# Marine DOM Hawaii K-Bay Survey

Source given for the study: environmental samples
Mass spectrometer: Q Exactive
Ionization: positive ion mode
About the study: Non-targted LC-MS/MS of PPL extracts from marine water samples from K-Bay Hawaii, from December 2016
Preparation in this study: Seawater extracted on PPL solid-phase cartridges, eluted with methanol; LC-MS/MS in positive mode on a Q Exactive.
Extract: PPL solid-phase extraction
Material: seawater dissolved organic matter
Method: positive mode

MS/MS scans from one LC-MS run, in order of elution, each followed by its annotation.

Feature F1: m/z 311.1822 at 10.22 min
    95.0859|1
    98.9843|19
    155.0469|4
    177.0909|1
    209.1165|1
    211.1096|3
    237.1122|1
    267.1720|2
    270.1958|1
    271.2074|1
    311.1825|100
No confident match or formula.

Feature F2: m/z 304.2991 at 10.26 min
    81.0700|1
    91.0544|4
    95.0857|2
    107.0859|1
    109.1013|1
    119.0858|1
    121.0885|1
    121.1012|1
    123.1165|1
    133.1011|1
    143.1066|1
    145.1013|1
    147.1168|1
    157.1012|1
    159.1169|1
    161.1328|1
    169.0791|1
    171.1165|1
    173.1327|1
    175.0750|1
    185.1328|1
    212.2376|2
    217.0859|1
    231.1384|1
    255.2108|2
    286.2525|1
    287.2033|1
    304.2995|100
Peaks explained: 212.2376 C14H30N+, 95.0857 C7H11+, 91.0544 C7H7+, 81.0700 C6H9+. The ion is C21H38N+. (p = 0.98)

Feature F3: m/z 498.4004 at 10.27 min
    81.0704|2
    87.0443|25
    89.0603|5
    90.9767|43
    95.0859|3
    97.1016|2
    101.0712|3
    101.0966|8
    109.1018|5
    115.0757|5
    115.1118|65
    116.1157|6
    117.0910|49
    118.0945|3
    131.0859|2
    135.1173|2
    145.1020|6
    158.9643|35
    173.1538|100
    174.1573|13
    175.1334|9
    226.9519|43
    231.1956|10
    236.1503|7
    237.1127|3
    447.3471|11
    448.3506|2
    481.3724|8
Main product ions: 173.1538 C10H21O2+, 115.1118 C7H15O+. Likely formula C25H52O8 ([M+NH4]+, ion C25H56NO8+). Likely class: Organooxygen compounds. (p = 0.99)
